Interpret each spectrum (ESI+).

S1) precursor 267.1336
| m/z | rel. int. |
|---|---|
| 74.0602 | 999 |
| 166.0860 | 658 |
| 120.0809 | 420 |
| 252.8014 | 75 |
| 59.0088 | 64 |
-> Ion C13H19N2O4+, likely [M+H]+ of C13H18N2O4; structure open. Likely class: Carboxylic acids and derivatives. Retention time: 53 s.
Annotated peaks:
- 74.0602 C3H8NO+ (loss of C10H11NO3)
- 120.0809 C8H10N+ (loss of C5H9NO4)
- 166.0860 C9H12NO2+ (loss of C4H7NO2)
Ranked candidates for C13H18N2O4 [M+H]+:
- H-Thr-Phe-OH, CC(O)C(N)C(=O)NC(Cc1ccccc1)C(=O)O (0.10)
- something else (0.90)

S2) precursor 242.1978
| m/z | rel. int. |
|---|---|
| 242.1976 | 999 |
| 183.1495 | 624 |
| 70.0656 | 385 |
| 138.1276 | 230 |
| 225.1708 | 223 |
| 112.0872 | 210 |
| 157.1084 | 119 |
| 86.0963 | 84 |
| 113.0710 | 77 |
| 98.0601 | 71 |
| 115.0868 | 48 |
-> Ion C11H24N5O+, likely [M+H]+ of C11H23N5O; structure open. Likely class: Carboxylic acids and derivatives. Retention time: 120 s.
Annotated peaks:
- 70.0656 C4H8N+ (loss of C7H16N4O)
- 86.0963 C5H12N+ (loss of C6H12N4O)
- 98.0601 C5H8NO+ (loss of C6H16N4)
- 112.0872 C5H10N3+ (loss of C6H14N2O)
- 113.0710 C5H9N2O+ (loss of C6H15N3)
- 115.0868 C5H11N2O+ (loss of C6H13N3)
- 138.1276 C9H16N+ (loss of C2H8N4O)
- 157.1084 C6H13N4O+ (loss of C5H11N)
- 183.1495 C10H19N2O+ (loss of CH5N3)
- 225.1708 C11H21N4O+ (loss of NH3)
- 242.1976 C11H24N5O+ (precursor)
Ranked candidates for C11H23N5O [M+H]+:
- 2-[(4S)-4-amino-5-oxo-5-piperidin-1-ylpentyl]guanidine, NC(N)=NCCCC(N)C(=O)N1CCCCC1 (0.17)
- NC(=O)C(CCCN=C(N)N)NC1CCCC1 (in silico) (0.05)
- NC(N)=NCCCC(N)C(=O)NC1CCCC1 (in silico) (0.04)
- something else (0.74)

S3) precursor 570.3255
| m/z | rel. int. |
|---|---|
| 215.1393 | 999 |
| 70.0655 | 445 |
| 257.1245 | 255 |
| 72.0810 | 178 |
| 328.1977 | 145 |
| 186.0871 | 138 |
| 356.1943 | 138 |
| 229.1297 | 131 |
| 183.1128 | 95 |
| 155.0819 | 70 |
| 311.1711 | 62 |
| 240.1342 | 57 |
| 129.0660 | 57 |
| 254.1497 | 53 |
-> Ion C25H44N7O8+, likely [M+H]+ of C25H43N7O8; structure open. Likely class: Polypeptides. Retention time: 130 s.
Annotated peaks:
- 70.0655 C4H8N+
- 72.0810 C4H10N+
- 129.0660 C5H9N2O2+
- 155.0819 C7H11N2O2+
- 183.1128 C9H15N2O2+
- 186.0871 C7H12N3O3+
- 215.1393 C10H19N2O3+
- 229.1297 C9H17N4O3+
- 240.1342 C11H18N3O3+
- 254.1497 C12H20N3O3+
- 257.1245 C10H17N4O4+
Ranked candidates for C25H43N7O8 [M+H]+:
- CC(N)C(=O)NCC(=O)NCC(=O)NC(C)C(=O)NC(C(=O)N1CCCC1C(=O)NC(C(=O)O)C(C)C)C(C)C (in silico) (0.07)
- CC(NC(=O)CN)C(=O)NCC(=O)NC(C)C(=O)NC(C(=O)N1CCCC1C(=O)NC(C(=O)O)C(C)C)C(C)C (in silico) (0.03)
- something else (0.90)

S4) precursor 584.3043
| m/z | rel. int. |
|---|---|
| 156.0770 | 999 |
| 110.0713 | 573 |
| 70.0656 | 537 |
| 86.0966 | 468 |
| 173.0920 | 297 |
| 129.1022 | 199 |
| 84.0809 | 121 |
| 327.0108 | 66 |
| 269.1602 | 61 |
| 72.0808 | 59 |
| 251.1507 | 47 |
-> Ion C25H42N7O9+, likely [M+H]+ of C25H41N7O9; structure open. Likely class: Polypeptides. Retention time: 142 s.
Annotated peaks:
- 70.0656 C4H8N+
- 72.0808 C4H10N+
- 84.0809 C5H10N+
- 86.0966 C5H12N+
- 110.0713 C5H8N3+
- 129.1022 C6H13N2O+
- 156.0770 C6H10N3O2+
- 173.0920 C7H13N2O3+
- 251.1507 C12H19N4O2+
Ranked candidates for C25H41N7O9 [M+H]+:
- CC(C)CC(N)C(=O)NC(CO)C(=O)NC(CC(=O)O)C(=O)NC(CC(C)C)C(=O)NC(Cc1cnc[nH]1)C(=O)O (in silico) (0.07)
- CCC(C)C(NC(=O)C(CC(=O)O)NC(=O)C(CCCCN)NC(=O)C(C)O)C(=O)NC(Cc1cnc[nH]1)C(=O)O (in silico) (0.03)
- something else (0.90)

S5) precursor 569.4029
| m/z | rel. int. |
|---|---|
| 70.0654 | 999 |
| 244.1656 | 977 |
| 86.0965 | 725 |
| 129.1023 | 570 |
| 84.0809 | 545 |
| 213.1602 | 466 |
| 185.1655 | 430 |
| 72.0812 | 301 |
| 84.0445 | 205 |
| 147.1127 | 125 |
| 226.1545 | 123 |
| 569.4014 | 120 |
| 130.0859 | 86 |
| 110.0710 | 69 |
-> Ion C28H53N6O6+, likely [M+H]+ of C28H52N6O6; structure open. Likely class: Polypeptides. Retention time: 147 s.
Annotated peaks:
- 70.0654 C4H8N+
- 72.0812 C4H10N+
- 84.0445 C4H6NO+
- 84.0809 C5H10N+
- 86.0965 C5H12N+
- 110.0710 C5H8N3+
- 129.1023 C6H13N2O+
- 130.0859 C6H12NO2+
- 147.1127 C6H15N2O2+
- 185.1655 C10H21N2O+
- 213.1602 C11H21N2O2+
- 226.1545 C11H20N3O2+
- 244.1656 C11H22N3O3+
- 569.4014 C28H53N6O6+ (precursor)

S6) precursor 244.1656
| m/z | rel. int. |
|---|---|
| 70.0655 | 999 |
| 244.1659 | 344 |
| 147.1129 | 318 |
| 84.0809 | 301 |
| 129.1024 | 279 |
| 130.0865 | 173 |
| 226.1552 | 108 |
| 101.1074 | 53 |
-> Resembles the [M+H]+ spectrum of a known compound (CCCC=CC(=O)NC(CCCCN)C(=O)O, m/z 243.1703); the precursor differs by +N -CH. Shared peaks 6, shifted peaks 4. Likely C11H21N3O3, observed as [M+H]+. The formula is firmer than the structure. Retention time: 154 s.
Annotated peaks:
- 70.0655 C4H8N+ (loss of C7H14N2O3)
- 84.0809 C5H10N+ (loss of C6H12N2O3)
- 101.1074 C5H13N2+ (loss of C6H9NO3)
- 129.1024 C6H13N2O+ (loss of C5H9NO2)
- 130.0865 C6H12NO2+ (loss of C5H10N2O)
- 147.1129 C6H15N2O2+ (loss of C5H7NO)
- 226.1552 C11H20N3O2+ (loss of H2O)
- 244.1659 C11H22N3O3+ (precursor)

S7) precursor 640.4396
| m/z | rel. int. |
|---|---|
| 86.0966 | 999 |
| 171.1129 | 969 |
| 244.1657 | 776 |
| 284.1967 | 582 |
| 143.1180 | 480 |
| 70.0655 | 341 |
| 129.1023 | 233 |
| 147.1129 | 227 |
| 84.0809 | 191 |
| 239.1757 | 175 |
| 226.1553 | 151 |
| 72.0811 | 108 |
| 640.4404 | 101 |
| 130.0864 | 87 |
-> Ion C31H58N7O7+, likely [M+H]+ of C31H57N7O7; structure open. Retention time: 155 s.
Annotated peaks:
- 70.0655 C4H8N+
- 72.0811 C4H10N+
- 84.0809 C5H10N+
- 86.0966 C5H12N+
- 129.1023 C6H13N2O+
- 130.0864 C6H12NO2+
- 143.1180 C7H15N2O+
- 147.1129 C6H15N2O2+
- 171.1129 C8H15N2O2+
- 226.1553 C11H20N3O2+
- 239.1757 C13H23N2O2+
- 244.1657 C11H22N3O3+
- 284.1967 C14H26N3O3+
- 640.4404 C31H58N7O7+ (precursor)

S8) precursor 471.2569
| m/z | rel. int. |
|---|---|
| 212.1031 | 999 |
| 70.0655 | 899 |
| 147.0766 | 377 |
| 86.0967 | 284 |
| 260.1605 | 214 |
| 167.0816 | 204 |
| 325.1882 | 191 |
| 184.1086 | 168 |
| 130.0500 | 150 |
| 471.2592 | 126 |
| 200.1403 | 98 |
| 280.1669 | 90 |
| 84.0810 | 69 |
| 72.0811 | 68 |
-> Ion C20H35N6O7+, likely [M+H]+ of C20H34N6O7; structure open. Likely class: Polypeptides. Retention time: 183 s.
Annotated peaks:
- 70.0655 C4H8N+
- 72.0811 C4H10N+
- 84.0810 C5H10N+
- 86.0967 C5H12N+
- 130.0500 C5H8NO3+
- 147.0766 C5H11N2O3+
- 167.0816 C8H11N2O2+
- 184.1086 C8H14N3O2+
- 200.1403 C9H18N3O2+
- 212.1031 C9H14N3O3+
- 260.1605 C11H22N3O4+
- 325.1882 C15H25N4O4+ (loss of C5H10N2O3)
- 471.2592 C20H35N6O7+ (precursor)
Ranked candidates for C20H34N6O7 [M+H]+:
- CCC(C)C(NC(=O)C(CC(N)=O)NC(=O)C1CCCN1)C(=O)NC(CCC(N)=O)C(=O)O (in silico) (0.07)
- CC(C)CC(NC(=O)C(CC(N)=O)NC(=O)C1CCCN1)C(=O)NC(CCC(N)=O)C(=O)O (in silico) (0.04)
- something else (0.89)

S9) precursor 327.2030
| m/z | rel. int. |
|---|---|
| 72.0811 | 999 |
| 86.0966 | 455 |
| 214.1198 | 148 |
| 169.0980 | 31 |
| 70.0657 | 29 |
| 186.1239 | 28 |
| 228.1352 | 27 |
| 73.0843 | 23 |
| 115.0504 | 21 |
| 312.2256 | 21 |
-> The ion is C15H27N4O4+. Retention time: 184 s.
Annotated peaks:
- 72.0811 C4H10N+
- 86.0966 C5H12N+
- 214.1198 C9H16N3O3+ (loss of C6H11NO)

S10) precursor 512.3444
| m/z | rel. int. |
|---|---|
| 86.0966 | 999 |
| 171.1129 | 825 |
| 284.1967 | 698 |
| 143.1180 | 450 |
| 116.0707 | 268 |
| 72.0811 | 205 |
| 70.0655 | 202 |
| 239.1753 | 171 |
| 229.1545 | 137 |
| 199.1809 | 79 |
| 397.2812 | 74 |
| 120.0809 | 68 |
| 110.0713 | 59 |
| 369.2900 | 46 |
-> Ion C25H46N5O6+, likely [M+H]+ of C25H45N5O6; structure open. Retention time: 195 s.
Annotated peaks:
- 70.0655 C4H8N+
- 72.0811 C4H10N+
- 86.0966 C5H12N+
- 110.0713 C5H8N3+
- 116.0707 C5H10NO2+
- 120.0809 C8H10N+
- 143.1180 C7H15N2O+
- 171.1129 C8H15N2O2+
- 199.1809 C11H23N2O+
- 229.1545 C11H21N2O3+
- 239.1753 C13H23N2O2+
- 284.1967 C14H26N3O3+
- 369.2900 C24H37N2O+ (loss of CH9N3O5)
- 397.2812 C20H37N4O4+ (loss of C5H9NO2)

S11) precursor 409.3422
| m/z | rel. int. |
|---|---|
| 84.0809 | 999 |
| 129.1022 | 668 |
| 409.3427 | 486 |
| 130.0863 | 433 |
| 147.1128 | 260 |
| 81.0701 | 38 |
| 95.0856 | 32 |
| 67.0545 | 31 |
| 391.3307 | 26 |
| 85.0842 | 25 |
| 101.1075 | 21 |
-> Ion C24H45N2O3+, likely [M+H]+ of C24H44N2O3; structure open. Likely class: Carboxylic acids and derivatives. Retention time: 347 s.
Annotated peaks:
- 84.0809 C5H10N+
- 129.1022 C6H13N2O+
- 130.0863 C6H12NO2+
- 147.1128 C6H15N2O2+
- 409.3427 C24H45N2O3+ (precursor)

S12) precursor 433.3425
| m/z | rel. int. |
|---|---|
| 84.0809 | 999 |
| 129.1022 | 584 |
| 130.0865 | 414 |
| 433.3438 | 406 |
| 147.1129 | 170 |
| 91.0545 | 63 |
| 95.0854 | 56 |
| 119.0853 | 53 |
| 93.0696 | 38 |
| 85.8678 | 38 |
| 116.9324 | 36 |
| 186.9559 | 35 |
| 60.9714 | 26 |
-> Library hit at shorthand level: FA 20:4 amide of lysine | C26H44N2O3 | [M+H]+. (N-acyl amide). Retention time: 351 s.
Annotated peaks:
- 84.0809 C5H10N+
- 91.0545 C7H7+
- 93.0696 C7H9+
- 95.0854 C7H11+
- 119.0853 C9H11+
- 129.1022 C6H13N2O+
- 130.0865 C6H12NO2+
- 147.1129 C6H15N2O2+
- 433.3438 C26H45N2O3+ (precursor)

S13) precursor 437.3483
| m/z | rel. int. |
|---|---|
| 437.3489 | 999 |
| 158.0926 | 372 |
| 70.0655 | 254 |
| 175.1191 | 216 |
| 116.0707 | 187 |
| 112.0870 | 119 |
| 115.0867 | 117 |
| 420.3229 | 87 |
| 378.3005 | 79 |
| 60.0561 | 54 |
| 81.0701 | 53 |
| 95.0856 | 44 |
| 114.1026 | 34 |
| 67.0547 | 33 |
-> Ion C24H45N4O3+, likely [M+H]+ of C24H44N4O3; structure open. Likely class: Carboxylic acids and derivatives. Retention time: 353 s.
Annotated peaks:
- 67.0547 C5H7+
- 70.0655 C4H8N+
- 81.0701 C6H9+
- 95.0856 C7H11+
- 112.0870 C5H10N3+
- 114.1026 C5H12N3+
- 115.0867 C5H11N2O+
- 116.0707 C5H10NO2+
- 158.0926 C6H12N3O2+
- 175.1191 C6H15N4O2+
- 378.3005 C23H40NO3+ (loss of CH5N3)
- 420.3229 C24H42N3O3+ (loss of NH3)
- 437.3489 C24H45N4O3+ (precursor)

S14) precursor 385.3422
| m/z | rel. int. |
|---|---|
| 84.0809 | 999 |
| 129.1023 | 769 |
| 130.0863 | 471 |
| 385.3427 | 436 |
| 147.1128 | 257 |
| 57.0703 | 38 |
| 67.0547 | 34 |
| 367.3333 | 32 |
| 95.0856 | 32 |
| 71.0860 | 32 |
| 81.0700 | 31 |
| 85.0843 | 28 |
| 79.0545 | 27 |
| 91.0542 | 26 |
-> Putatively Lys-C16:0 (C22H44N2O3, [M+H]+): CCCCCCCCCCCCCCCC(=O)NC(CCCCN)C(=O)O The spectrum does not separate it from CCCCCCCCCCCCCCCC(=O)NCCCCC(N)C(=O)O. Class: Carboxylic acids and derivatives. Retention time: 358 s.
Annotated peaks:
- 57.0703 C4H9+
- 67.0547 C5H7+
- 71.0860 C5H11+
- 81.0700 C6H9+
- 84.0809 C5H10N+
- 95.0856 C7H11+
- 129.1023 C6H13N2O+
- 130.0863 C6H12NO2+
- 147.1128 C6H15N2O2+
- 367.3333 C22H43N2O2+ (loss of H2O)
- 385.3427 C22H45N2O3+ (precursor)

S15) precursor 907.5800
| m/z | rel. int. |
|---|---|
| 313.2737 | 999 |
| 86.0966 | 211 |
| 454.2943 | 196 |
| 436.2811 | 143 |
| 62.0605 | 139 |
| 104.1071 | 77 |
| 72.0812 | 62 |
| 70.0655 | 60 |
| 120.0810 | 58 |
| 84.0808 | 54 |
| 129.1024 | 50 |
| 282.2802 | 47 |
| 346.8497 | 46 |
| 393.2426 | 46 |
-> The ion is C42H89N2O14P2+. Likely class: Glycerophospholipids. Retention time: 372 s.
Annotated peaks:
- 62.0605 C2H8NO+
- 70.0655 C4H8N+
- 72.0812 C4H10N+
- 84.0808 C5H10N+
- 86.0966 C5H12N+
- 104.1071 C5H14NO+
- 120.0810 C8H10N+
- 129.1024 C6H13N2O+
- 282.2802 C18H36NO+
- 313.2737 C19H37O3+
- 436.2811 C21H43NO6P+

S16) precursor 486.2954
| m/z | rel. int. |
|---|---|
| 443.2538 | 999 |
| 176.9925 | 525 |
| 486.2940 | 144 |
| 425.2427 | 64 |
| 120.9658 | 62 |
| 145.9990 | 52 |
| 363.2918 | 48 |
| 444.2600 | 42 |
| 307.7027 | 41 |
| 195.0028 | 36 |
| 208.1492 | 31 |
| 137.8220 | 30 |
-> Lipid LPE O-18:2 (C23H46NO6P, [M+Na]+); chains and positions are not fixed. Retention time: 390 s.
Annotated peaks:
- 176.9925 C3H7NaO5P+
- 425.2427 C21H39NaO5P+ (loss of C2H7NO)
- 443.2538 C21H41NaO6P+ (loss of C2H5N)
- 486.2940 C23H46NNaO6P+ (precursor)

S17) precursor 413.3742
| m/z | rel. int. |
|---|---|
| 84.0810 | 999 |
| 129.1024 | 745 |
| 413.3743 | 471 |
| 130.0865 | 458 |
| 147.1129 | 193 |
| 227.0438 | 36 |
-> [M+H]+ of C24H48N2O3: Lys-C18:0, CCCCCCCCCCCCCCCCCC(=O)NC(CCCCN)C(=O)O, or an isomer much like it. Likely class: Carboxylic acids and derivatives. Retention time: 395 s.
Annotated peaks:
- 84.0810 C5H10N+
- 129.1024 C6H13N2O+
- 130.0865 C6H12NO2+
- 147.1129 C6H15N2O2+
- 413.3743 C24H49N2O3+ (precursor)

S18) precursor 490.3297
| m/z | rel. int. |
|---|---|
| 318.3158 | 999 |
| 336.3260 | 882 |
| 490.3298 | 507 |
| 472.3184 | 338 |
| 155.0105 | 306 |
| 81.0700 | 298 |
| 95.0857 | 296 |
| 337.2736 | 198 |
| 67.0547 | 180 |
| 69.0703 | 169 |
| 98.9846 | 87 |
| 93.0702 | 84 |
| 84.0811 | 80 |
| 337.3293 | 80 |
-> Ion C25H49NO6P+, likely [M+H]+ of C25H48NO6P; structure open. Likely class: Glycerophospholipids. Retention time: 402 s.
Annotated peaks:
- 67.0547 C5H7+
- 69.0703 C5H9+
- 81.0700 C6H9+
- 84.0811 C5H10N+
- 93.0702 C7H9+
- 95.0857 C7H11+
- 98.9846 H4O4P+
- 155.0105 C3H8O5P+
- 318.3158 C22H40N+ (loss of C3H9O6P)
- 336.3260 C22H42NO+ (loss of C3H7O5P)
- 337.2736 C21H37O3+ (loss of C4H12NO3P)
- 472.3184 C25H47NO5P+ (loss of H2O)
- 490.3298 C25H49NO6P+ (precursor)
Ranked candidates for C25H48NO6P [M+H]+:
- CCCCCC=CCC=CCC=CCCCCCCCNCCOP(=O)(O)OCC(O)CO (in silico) (0.06)
- something else (0.94)

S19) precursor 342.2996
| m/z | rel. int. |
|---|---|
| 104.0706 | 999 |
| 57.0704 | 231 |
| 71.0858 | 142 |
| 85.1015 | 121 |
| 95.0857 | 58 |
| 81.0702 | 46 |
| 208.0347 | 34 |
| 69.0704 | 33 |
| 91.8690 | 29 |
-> Ion C20H40NO3+, likely [M+H]+ of C20H39NO3; structure open. Likely class: Carboxylic acids and derivatives. Retention time: 487 s.
Annotated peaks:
- 57.0704 C4H9+
- 71.0858 C5H11+
- 81.0702 C6H9+
- 85.1015 C6H13+
- 95.0857 C7H11+
- 104.0706 C4H10NO2+

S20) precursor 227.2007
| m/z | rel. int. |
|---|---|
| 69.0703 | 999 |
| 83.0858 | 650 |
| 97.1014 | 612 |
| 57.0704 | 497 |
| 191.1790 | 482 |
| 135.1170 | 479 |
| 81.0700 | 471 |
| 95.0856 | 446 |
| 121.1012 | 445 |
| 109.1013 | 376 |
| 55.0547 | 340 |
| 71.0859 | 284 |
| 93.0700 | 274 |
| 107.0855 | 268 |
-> The ion is C14H27O2+. Retention time: 499 s.
Annotated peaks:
- 55.0547 C4H7+ (loss of C10H20O2)
- 57.0704 C4H9+ (loss of C10H18O2)
- 69.0703 C5H9+ (loss of C9H18O2)
- 71.0859 C5H11+ (loss of C9H16O2)
- 81.0700 C6H9+ (loss of C8H18O2)
- 83.0858 C6H11+ (loss of C8H16O2)
- 93.0700 C7H9+ (loss of C7H18O2)
- 95.0856 C7H11+ (loss of C7H16O2)
- 97.1014 C7H13+ (loss of C7H14O2)
- 107.0855 C8H11+ (loss of C6H16O2)
- 109.1013 C8H13+ (loss of C6H14O2)
- 121.1012 C9H13+ (loss of C5H14O2)
- 191.1790 C14H23+ (loss of 2 H2O)

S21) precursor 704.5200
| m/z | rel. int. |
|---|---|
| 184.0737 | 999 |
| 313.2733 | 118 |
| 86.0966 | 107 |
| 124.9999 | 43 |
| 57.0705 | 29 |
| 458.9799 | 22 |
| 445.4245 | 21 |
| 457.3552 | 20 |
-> Fragments are those of a phosphatidylcholine. Mass fits PC 30:1, C38H74NO8P, as [M+H]+. Retention time: 502 s.
Annotated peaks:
- 86.0966 C5H12N+
- 124.9999 C2H6O4P+
- 184.0737 C5H15NO4P+
- 313.2733 C19H37O3+

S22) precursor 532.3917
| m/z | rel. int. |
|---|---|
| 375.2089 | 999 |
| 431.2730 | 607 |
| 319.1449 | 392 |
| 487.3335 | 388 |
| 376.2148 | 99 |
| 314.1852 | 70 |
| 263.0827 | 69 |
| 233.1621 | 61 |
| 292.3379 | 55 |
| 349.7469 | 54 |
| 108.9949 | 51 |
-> The ion is C32H55NO3P+. Likely class: Benzene and substituted derivatives. Retention time: 553 s.
Annotated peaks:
- 263.0827 C14H16O3P+
- 319.1449 C18H24O3P+
- 375.2089 C22H32O3P+ (loss of C10H23N)
- 431.2730 C26H40O3P+ (loss of C6H15N)
- 487.3335 C30H48O3P+ (loss of C2H7N)

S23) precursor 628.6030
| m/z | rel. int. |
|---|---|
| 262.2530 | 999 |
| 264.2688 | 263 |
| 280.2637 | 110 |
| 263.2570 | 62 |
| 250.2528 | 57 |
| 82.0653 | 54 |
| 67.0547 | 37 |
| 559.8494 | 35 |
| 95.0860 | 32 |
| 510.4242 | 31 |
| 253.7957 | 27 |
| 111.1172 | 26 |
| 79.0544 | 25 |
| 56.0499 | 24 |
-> The ion is C42H78NO2+. Retention time: 574 s.
Annotated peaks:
- 82.0653 C5H8N+
- 250.2528 C17H32N+
- 262.2530 C18H32N+
- 264.2688 C18H34N+
- 280.2637 C18H34NO+

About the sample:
Organism: Mus musculus
Acquired on: Q Exactive
Preparation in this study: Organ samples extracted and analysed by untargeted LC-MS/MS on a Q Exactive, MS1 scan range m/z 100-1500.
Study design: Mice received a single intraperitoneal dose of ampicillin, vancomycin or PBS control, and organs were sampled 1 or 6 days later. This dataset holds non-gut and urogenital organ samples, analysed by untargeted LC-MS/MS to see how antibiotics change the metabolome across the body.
Material: spleen
Sex: female
Data set: ABX 3D Mouse Plates 22-28
Accession: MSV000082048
